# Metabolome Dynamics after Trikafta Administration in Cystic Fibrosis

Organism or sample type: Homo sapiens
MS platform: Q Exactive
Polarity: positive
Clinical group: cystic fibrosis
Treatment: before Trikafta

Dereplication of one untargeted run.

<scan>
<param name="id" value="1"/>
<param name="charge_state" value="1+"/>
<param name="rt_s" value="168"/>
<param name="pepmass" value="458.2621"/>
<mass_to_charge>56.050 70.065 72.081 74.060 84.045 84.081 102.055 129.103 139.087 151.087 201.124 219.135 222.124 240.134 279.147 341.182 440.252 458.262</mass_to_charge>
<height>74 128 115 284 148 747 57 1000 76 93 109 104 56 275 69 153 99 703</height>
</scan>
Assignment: Composition C20H36N5O7+; not identified further. Class: Polypeptides. Confidence 1.00.
Assigned peaks: 56.050: C3H6N+; 70.065: C4H8N+; 72.081: C4H10N+; 74.060: C3H8NO+; 84.045: C4H6NO+; 84.081: C5H10N+; 102.055: C4H8NO2+; 129.103: C6H13N2O+; 139.087: C7H11N2O+; 151.087: C8H11N2O+; 201.124: C9H17N2O3+; 219.135: C9H19N2O4+; 222.124: C11H16N3O2+; 240.134: C11H18N3O3+; 341.182: C15H25N4O5+; 440.252: C20H34N5O6+ (loss of H2O); 458.262: precursor

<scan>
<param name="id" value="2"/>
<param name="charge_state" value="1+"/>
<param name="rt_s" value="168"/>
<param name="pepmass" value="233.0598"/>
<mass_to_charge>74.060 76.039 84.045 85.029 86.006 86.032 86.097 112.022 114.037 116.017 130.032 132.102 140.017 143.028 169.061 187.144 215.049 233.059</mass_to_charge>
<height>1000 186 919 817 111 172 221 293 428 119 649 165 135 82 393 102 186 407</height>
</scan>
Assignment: Best ion formula, uncertain: C8H13N2O4S+. Class: Carboxylic acids and derivatives. Confidence 0.70.
Assigned peaks: 74.060: C3H8NO+; 76.039: C2H6NO2+; 84.045: C4H6NO+; 85.029: C4H5O2+; 86.006: C3H4NS+; 86.097: C5H12N+; 112.022: C5H6NS+; 114.037: C5H8NS+; 116.017: C4H6NOS+; 130.032: C5H8NOS+; 140.017: C6H6NOS+ (loss of C2H7NO3); 143.028: C5H7N2OS+ (loss of C3H6O3); 169.061: C7H9N2O3+ (loss of CH4OS); 215.049: C8H11N2O3S+ (loss of H2O); 233.059: precursor

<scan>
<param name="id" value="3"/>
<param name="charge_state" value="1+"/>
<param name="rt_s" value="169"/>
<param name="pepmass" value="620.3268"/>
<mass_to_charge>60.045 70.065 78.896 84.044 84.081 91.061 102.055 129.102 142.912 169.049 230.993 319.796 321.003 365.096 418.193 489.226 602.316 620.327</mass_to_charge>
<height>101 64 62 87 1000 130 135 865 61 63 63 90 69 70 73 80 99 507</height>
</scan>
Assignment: Ion C25H46N7O11+, likely [M+H]+ of C25H45N7O11; structure open. Class: Polypeptides. Confidence 0.97.
Assigned peaks: 60.045: C2H6NO+; 70.065: C4H8N+; 84.044: C4H6NO+; 84.081: C5H10N+; 102.055: C4H8NO2+; 129.102: C6H13N2O+; 365.096: C11H17N4O10+; 418.193: C16H28N5O8+; 602.316: C25H44N7O10+ (loss of H2O); 620.327: precursor

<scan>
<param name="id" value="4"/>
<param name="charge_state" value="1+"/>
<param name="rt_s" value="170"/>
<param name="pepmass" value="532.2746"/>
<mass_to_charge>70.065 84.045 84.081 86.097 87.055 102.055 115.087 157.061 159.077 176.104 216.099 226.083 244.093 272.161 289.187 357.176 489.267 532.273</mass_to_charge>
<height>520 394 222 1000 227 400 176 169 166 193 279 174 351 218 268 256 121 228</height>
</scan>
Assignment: Ion C21H38N7O9+, likely [M+H]+ of C21H37N7O9; structure open. Class: Polypeptides. Confidence 0.99.
Assigned peaks: 70.065: C4H8N+; 84.045: C4H6NO+; 84.081: C5H10N+; 86.097: C5H12N+; 87.055: C3H7N2O+; 102.055: C4H8NO2+; 115.087: C5H11N2O+; 157.061: C6H9N2O3+; 159.077: C6H11N2O3+; 176.104: C6H14N3O3+; 216.099: C8H14N3O4+; 226.083: C9H12N3O4+; 244.093: C9H14N3O5+; 272.161: C12H22N3O4+; 289.187: C12H25N4O4+; 489.267: C20H37N6O8+ (loss of HNCO); 532.273: precursor

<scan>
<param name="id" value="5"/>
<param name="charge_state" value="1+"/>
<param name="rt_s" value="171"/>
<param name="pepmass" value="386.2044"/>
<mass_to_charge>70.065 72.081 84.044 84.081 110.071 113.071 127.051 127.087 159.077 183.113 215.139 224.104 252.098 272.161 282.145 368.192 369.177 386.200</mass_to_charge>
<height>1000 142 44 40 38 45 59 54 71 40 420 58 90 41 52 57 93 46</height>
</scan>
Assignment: Ion C16H28N5O6+, likely [M+H]+ of C16H27N5O6; structure open. Class: Polypeptides. Confidence 0.98.
Assigned peaks: 70.065: C4H8N+; 72.081: C4H10N+; 84.044: C4H6NO+; 84.081: C5H10N+; 113.071: C5H9N2O+; 127.051: C5H7N2O2+; 127.087: C6H11N2O+; 159.077: C6H11N2O3+; 183.113: C9H15N2O2+; 215.139: C10H19N2O3+; 224.104: C10H14N3O3+; 252.098: C11H14N3O4+; 272.161: C12H22N3O4+; 282.145: C13H20N3O4+; 368.192: C16H26N5O5+ (loss of H2O); 369.177: C16H25N4O6+ (loss of NH3)
Candidates for C16H27N5O6 [M+H]+, with the chance of each: CC(C)C(NC(=O)C1CCCN1C(=O)CNC(=O)C(N)CC(N)=O)C(=O)O (in silico) (17%); other (83%)

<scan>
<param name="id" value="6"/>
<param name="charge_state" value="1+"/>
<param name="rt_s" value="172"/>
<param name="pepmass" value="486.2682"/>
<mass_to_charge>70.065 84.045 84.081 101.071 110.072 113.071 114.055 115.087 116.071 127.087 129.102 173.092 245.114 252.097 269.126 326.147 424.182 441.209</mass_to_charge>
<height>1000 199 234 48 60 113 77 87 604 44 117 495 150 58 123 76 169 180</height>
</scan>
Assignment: Composition C20H36N7O7+; not identified further. Another ion of the same compound would help confirm this. Confidence 0.90.
Assigned peaks: 70.065: C4H8N+; 84.045: C4H6NO+; 84.081: C5H10N+; 101.071: C4H9N2O+; 110.072: C5H8N3+; 113.071: C5H9N2O+; 114.055: C5H8NO2+; 115.087: C5H11N2O+; 116.071: C5H10NO2+; 127.087: C6H11N2O+; 129.102: C6H13N2O+; 173.092: C7H13N2O3+; 245.114: C10H17N2O5+; 269.126: C11H17N4O4+; 326.147: C13H20N5O5+; 441.209: C18H29N6O7+ (loss of C2H7N)

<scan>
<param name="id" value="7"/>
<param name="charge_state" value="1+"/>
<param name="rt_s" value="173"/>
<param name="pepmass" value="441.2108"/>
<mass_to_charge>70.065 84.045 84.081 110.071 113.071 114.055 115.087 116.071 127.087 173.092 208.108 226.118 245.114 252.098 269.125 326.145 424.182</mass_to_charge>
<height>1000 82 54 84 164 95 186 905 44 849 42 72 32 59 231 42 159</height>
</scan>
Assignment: Ion C18H29N6O7+, likely [M+H]+ of C18H28N6O7; structure open. Class: Polypeptides. Confidence 0.99.
Assigned peaks: 70.065: C4H8N+; 84.045: C4H6NO+; 84.081: C5H10N+; 110.071: C5H8N3+; 113.071: C5H9N2O+; 114.055: C5H8NO2+; 115.087: C5H11N2O+; 116.071: C5H10NO2+; 127.087: C6H11N2O+; 173.092: C7H13N2O3+; 208.108: C10H14N3O2+; 226.118: C10H16N3O3+; 252.098: C11H14N3O4+; 269.125: C11H17N4O4+; 326.145: C13H20N5O5+; 424.182: C18H26N5O7+ (loss of NH3)
Candidates for C18H28N6O7 [M+H]+, with the chance of each: NC(=O)NCCCC(NC(=O)C1CCC(=O)N1)C(=O)NCC(=O)N1CCCC1C(=O)O (in silico) (22%); other (78%)

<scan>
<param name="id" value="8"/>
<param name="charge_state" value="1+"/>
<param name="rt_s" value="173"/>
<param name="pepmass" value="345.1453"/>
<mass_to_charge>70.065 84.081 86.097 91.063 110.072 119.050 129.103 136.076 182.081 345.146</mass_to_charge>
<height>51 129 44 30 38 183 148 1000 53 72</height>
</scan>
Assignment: [M+H]+ of C18H20N2O5. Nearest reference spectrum Tyr-Tyr, NC(Cc1ccc(O)cc1)C(O)=NC(Cc1ccc(O)cc1)C(=O)O; the fit is partial, so an isomer is as likely. Class: Carboxylic acids and derivatives.
Assigned peaks: 119.050: C8H7O+; 136.076: C8H10NO+; 182.081: C9H12NO3+; 345.146: precursor
